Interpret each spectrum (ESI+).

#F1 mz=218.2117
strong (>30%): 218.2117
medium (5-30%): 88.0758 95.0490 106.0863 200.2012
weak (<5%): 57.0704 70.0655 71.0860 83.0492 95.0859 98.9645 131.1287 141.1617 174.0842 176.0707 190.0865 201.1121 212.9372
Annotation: C12H28NO2+; most likely C12H27NO2 as [M+H]+. No structure assigned. Estimated probability 0.99. Retention 2.1 min.
Annotated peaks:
  57.0704 C4H9+ (C8H19NO2 lost)
  70.0655 C4H8N+ (C8H20O2 lost)
  71.0860 C5H11+ (C7H17NO2 lost)
  83.0492 C5H7O+ (C7H21NO lost)
  88.0758 C4H10NO+ (C8H18O lost)
  95.0859 C7H11+ (C5H17NO2 lost)
  106.0863 C4H12NO2+ (C8H16 lost)
  200.2012 C12H26NO+ (H2O lost)
  218.2117 C12H28NO2+ (precursor)
Structure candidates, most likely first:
  2-[2-hydroxyethyl(octyl)amino]ethanol, CCCCCCCCN(CCO)CCO as [M+H]+: 34%
  Dodecanoic acid, CCCCCCCCCCCC(=O)O as [M+NH4]+: 12%
  Methyl undecanoate, CCCCCCCCCCC(=O)OC as [M+NH4]+: 4%
  none of these: 50%

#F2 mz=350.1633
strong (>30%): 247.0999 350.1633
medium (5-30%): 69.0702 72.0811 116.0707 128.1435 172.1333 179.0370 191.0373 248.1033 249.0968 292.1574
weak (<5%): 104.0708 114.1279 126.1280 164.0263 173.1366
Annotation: C18H25ClN3O2+; most likely C18H24ClN3O2 as [M+H]+. No structure assigned. Class: Quinolines and derivatives. Estimated probability 0.98. Retention 1.3 min.
Annotated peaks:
  69.0702 C5H9+
  72.0811 C4H10N+
  116.0707 C5H10NO2+
  128.1435 C8H18N+
  172.1333 C9H18NO2+ (C9H7ClN2 lost)
  179.0370 C9H8ClN2+ (C9H17NO2 lost)
  191.0373 C10H8ClN2+ (C8H17NO2 lost)
  247.0999 C14H16ClN2+ (C4H9NO2 lost)
  292.1574 C16H23ClN3+ (C2H2O2 lost)
  350.1633 C18H25ClN3O2+ (precursor)
Structure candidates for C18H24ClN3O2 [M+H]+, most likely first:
  CCN(CCCC(C)Nc1ccnc2cc(Cl)ccc12)CC(=O)O (in silico): 19%
  none of these: 81%

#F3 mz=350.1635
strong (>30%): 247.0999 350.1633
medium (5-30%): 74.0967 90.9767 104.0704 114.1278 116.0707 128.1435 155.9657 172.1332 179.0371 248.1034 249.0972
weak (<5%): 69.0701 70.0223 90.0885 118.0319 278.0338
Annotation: C18H25ClN3O2+; most likely C18H24ClN3O2 as [M+H]+. No structure assigned. Class: Quinolines and derivatives. Estimated probability 0.94. Retention 2.0 min.
Annotated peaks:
  69.0701 C5H9+
  74.0967 C4H12N+
  104.0704 C4H10NO2+
  114.1278 C7H16N+
  116.0707 C5H10NO2+
  128.1435 C8H18N+
  172.1332 C9H18NO2+ (C9H7ClN2 lost)
  179.0371 C9H8ClN2+ (C9H17NO2 lost)
  247.0999 C14H16ClN2+ (C4H9NO2 lost)
  350.1633 C18H25ClN3O2+ (precursor)
Structure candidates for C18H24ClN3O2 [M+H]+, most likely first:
  CCN(CCCC(C)Nc1ccnc2cc(Cl)ccc12)CC(=O)O (in silico): 19%
  none of these: 81%

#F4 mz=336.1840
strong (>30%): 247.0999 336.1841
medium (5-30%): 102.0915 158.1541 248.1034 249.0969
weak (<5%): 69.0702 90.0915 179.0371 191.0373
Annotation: Hydroxychloroquine, C18H26ClN3O, [M+H]+, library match (level 2). SMILES CCN(CCO)CCCC(C)Nc1ccnc2cc(Cl)ccc12. Compound class: Quinolines and derivatives. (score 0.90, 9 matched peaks). Retention 1.3 min.
Annotated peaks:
  69.0702 C5H9+
  90.0915 C4H12NO+ from *N(CC)CCO
  102.0915 C5H12NO+ from *CN(CC)CCO
  158.1541 C9H20NO+ from *C(C)CCCN(CC)CCO
  179.0371 C9H8ClN2+ from *Nc1ccnc2cc(Cl)ccc12
  191.0373 C10H8ClN2+ (C8H19NO lost)
  247.0999 C14H16ClN2+ from *CCCC(C)Nc1ccnc2cc(Cl)ccc12
  336.1841 C18H27ClN3O+ (precursor)

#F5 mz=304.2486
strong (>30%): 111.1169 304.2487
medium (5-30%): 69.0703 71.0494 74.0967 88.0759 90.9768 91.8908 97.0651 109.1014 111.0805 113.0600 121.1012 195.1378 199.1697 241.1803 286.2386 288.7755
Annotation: The ion is C16H34NO4+. Class: Carboxylic acids and derivatives. Estimated probability 0.97. Retention 2.9 min.
Annotated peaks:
  69.0703 C5H9+
  71.0494 C4H7O+
  97.0651 C6H9O+
  109.1014 C8H13+ (C8H21NO4 lost)
  111.0805 C7H11O+ (C9H23NO3 lost)
  111.1169 C8H15+ (C8H19NO4 lost)
  113.0600 C6H9O2+ (C10H25NO2 lost)
  121.1012 C9H13+ (C7H21NO4 lost)
  199.1697 C12H23O2+ (C4H11NO2 lost)
  241.1803 C14H25O3+ (C2H9NO lost)
  286.2386 C16H32NO3+ (H2O lost)
  304.2487 C16H34NO4+ (precursor)

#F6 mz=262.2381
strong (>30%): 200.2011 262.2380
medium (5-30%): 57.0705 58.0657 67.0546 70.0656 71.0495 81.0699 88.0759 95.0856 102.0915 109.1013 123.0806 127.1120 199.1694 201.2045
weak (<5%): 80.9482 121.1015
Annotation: The ion is C14H32NO3+. Estimated probability 0.90. Retention 2.8 min.
Annotated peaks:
  57.0705 C4H9+
  58.0657 C3H8N+
  67.0546 C5H7+ (C9H25NO3 lost)
  70.0656 C4H8N+ (C10H24O3 lost)
  71.0495 C4H7O+ (C10H25NO2 lost)
  81.0699 C6H9+ (C8H23NO3 lost)
  88.0759 C4H10NO+ (C10H22O2 lost)
  95.0856 C7H11+ (C7H21NO3 lost)
  102.0915 C5H12NO+ (C9H20O2 lost)
  109.1013 C8H13+ (C6H19NO3 lost)
  121.1015 C9H13+ (C5H19NO3 lost)
  123.0806 C8H11O+ (C6H21NO2 lost)
  127.1120 C8H15O+ (C6H17NO2 lost)
  199.1694 C12H23O2+ (C2H9NO lost)
  200.2011 C12H26NO+ (C2H6O2 lost)
  262.2380 C14H32NO3+ (precursor)

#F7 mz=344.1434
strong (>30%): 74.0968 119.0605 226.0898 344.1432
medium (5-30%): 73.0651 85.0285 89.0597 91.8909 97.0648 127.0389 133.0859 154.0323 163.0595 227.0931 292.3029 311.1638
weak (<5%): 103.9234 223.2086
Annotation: COCCCOc1ccnc(CSc2nc3ccccc3[nH]2)c1C or a close isomer (C18H21N3O2S, [M+H]+). Class: Benzimidazoles. Estimated probability 1.00. Retention 2.9 min.
Annotated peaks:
  73.0651 C4H9O+
  74.0968 C4H12N+
  85.0285 C4H5O2+
  97.0648 C6H9O+
  119.0605 C7H7N2+
  154.0323 C7H8NOS+ (C11H14N2O lost)
  226.0898 C11H16NO2S+ (C7H6N2 lost)
  311.1638 C18H21N3O2+•
  344.1432 C18H22N3O2S+ (precursor)
Structure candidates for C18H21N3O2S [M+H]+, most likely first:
  COCCCOc1ccnc(CSc2nc3ccccc3[nH]2)c1C: 47%
  Cc1c(OCCCCO)ccnc1CSc1nc2ccccc2[nH]1 (in silico): 4%
  none of these: 49%

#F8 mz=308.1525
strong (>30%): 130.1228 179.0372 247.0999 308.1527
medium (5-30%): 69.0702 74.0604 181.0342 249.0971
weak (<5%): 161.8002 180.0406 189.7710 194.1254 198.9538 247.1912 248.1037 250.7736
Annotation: Neutral formula C16H22ClN3O ([M+H]+); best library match Cletoquine, SMILES N(CCO)CCCC(C)Nc1ccnc2cc(Cl)ccc12. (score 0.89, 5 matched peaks). Retention 1.1 min.
Annotated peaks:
  69.0702 C5H9+
  74.0604 C3H8NO+
  130.1228 C7H16NO+ from *C(C)CCCNCCO
  179.0372 C9H8ClN2+ from *Nc1ccnc2cc(Cl)ccc12
  247.0999 C14H16ClN2+ from *CCCC(C)Nc1ccnc2cc(Cl)ccc12
  308.1527 C16H23ClN3O+ (precursor)

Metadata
Source: Homo sapiens
Mass spectrometer: Q Exactive
Study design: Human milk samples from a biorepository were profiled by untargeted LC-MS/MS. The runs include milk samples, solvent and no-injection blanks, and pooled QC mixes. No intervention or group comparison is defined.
Material: human milk
Accession: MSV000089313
